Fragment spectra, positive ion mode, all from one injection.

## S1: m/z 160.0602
86.058 4 C4H8NO+ (loss of C2H2O3)
88.038 15 C3H6NO2+ (loss of C3H4O2)
102.052 3
114.056 17 C5H8NO2+ (loss of CH2O2)
114.088 2
132.037 3
132.065 70 C5H10NO3+ (loss of CO)
133.069 3
149.028 2
160.060 100 C6H10NO4+ (precursor)
Assignment: Ion formula C6H10NO4+; adduct and structure open. Possibly formed in the source. Eluted at 20 s.

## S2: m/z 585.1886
132.066 6 C5H10NO3+
160.060 28 C6H10NO4+
161.063 3
247.089 3
293.098 100
294.101 10
Assignment: Ion formula C20H33N4O16+; adduct and structure open. Class: Carboxylic acids and derivatives. Eluted at 20 s.

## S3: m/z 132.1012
86.060 2
86.096 100 C5H12N+ (loss of CH2O2)
87.100 3
132.102 42 C6H14NO2+ (precursor)
Assignment: C6H14NO2+; most likely C6H13NO2 as [M+H]+. No structure assigned. Class: Carboxylic acids and derivatives. Eluted at 22 s.
Ranked candidates for C6H13NO2 [M+H]+: 2-(propylamino)propanoic acid, CCCNC(C)C(=O)O: 0.05 | Leucine, CC(C)CC(N)C(=O)O: 0.05 | other: 0.90

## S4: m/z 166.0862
120.081 100 C8H10N+ phenylalanine immonium
121.084 6
126.992 2
131.044 4
143.996 2
149.061 10 C9H9O2+ (loss of NH3)
166.087 51 C9H12NO2+ (precursor)
Assignment: C9H11NO2, seen as [M+H]+; assigned to Phenylalanine, NC(Cc1ccccc1)C(=O)O. Class: Carboxylic acids and derivatives. Eluted at 35 s.
Ranked candidates for C9H11NO2 [M+H]+: Phenylalanine, NC(Cc1ccccc1)C(=O)O: 0.92 | other: 0.08

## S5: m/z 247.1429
144.081 11 C10H10N+ (loss of C4H9NO2)
146.058 16 C9H8NO+ (loss of C5H11NO)
147.040 6
147.065 7
162.990 5
188.069 100 C11H10NO2+ (loss of C3H9N)
189.073 8
227.861 9
Assignment: Ion formula C14H19N2O2+; adduct and structure open. Class: Carboxylic acids and derivatives. Eluted at 122 s.

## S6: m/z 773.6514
184.073 100
184.887 10
185.081 21
251.202 11 C16H27O2+
299.190 10
307.950 12
406.876 12
428.753 8
435.680 6
478.775 6
488.370 9
504.349 9
529.358 10
533.618 7
574.621 15 C40H80N+ (loss of C4H10NO6P)
584.998 6
585.174 7
588.043 12
666.833 7
688.846 8
689.497 5
720.780 9
724.234 7
729.799 8
733.037 9
770.603 5
773.644 28 C44H90N2O6P+ (precursor)
Assignment: Level 3: SM 39:1;O2 | C44H89N2O6P | [M+H]+. Only the total of carbons and double bonds is known. Eluted at 292 s.

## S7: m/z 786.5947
184.073 100 C5H15NO4P+
185.074 5
186.079 2
786.603 37 C44H85NO8P+ (precursor)
Assignment: Ion formula C44H85NO8P+; adduct and structure open. Class: Glycerophospholipids. Eluted at 293 s.

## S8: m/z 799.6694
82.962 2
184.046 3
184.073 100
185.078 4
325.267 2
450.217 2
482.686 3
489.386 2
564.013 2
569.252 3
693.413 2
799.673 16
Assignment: Fragments are those of a sphingomyelin. Mass fits SM 41:2;O2, C46H91N2O6P, as [M+H]+. Sum composition; the individual chains are not resolved. Eluted at 309 s.

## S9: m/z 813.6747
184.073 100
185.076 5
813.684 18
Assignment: [M+H]+ of SM 42:2;O2, C47H93N2O6P. Eluted at 310 s.

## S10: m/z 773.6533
155.999 3
157.085 4 C8H13O3+
158.966 2
158.989 3
184.073 100
185.076 9
279.042 3
302.020 3
335.258 2
361.148 2
385.191 3
394.105 3
417.207 3
421.800 4
440.701 3
444.326 3
466.243 3
478.332 2
538.155 2
538.925 3
629.562 2
689.917 4
705.585 2
741.411 2
750.472 2
756.679 3
762.924 3
770.619 4
771.641 2
771.932 3
773.660 10
Assignment: SM 39:1;O2, C44H89N2O6P, [M+H]+; sphingomyelin by its class-specific fragments. Eluted at 312 s.

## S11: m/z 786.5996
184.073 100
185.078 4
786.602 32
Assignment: Ion formula C44H85NO8P+; adduct and structure open. Class: Glycerophospholipids. Eluted at 326 s.

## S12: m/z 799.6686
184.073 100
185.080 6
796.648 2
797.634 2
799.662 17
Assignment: Lipid: SM 41:2;O2 (C46H91N2O6P, [M+H]+). Eluted at 352 s.

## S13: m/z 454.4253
80.949 5
90.977 5
100.117 6
138.123 11
140.134 6
154.989 6
166.121 29 C10H16NO+
169.128 6
184.076 7
184.133 26 C10H18NO2+
185.070 7
186.143 6
218.924 8
227.176 4
268.932 7
270.314 30 C18H40N+ (loss of C10H16O3)
271.316 6
312.100 6
368.179 8
374.777 7
374.824 6
382.326 4 C23H44NO3+ (loss of C5H12)
389.805 7
393.178 6
408.413 8
409.422 5
409.452 8
413.256 11
414.271 7
435.304 8
435.832 6
436.412 100 C28H54NO2+ (loss of H2O)
437.415 21
438.421 13
451.475 5
454.427 69 C28H56NO3+ (precursor)
Assignment: Ion formula C28H56NO3+; adduct and structure open. Eluted at 353 s.

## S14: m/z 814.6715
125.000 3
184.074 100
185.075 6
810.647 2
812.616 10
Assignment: Formula only (level 4): ion C47H93NO7P+; adduct uncertain. Eluted at 365 s.

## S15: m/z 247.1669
124.086 100 C6H10N3+ (loss of C6H9N3)
125.090 11
148.086 2
189.113 2
206.142 3
247.168 12 C12H19N6+ (precursor)
Assignment: Ion formula C12H19N6+; adduct and structure open. Eluted at 448 s.

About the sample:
Organism or sample type: Homo sapiens
Instrument: maXis
Dataset: DrugMetabolism
MassIVE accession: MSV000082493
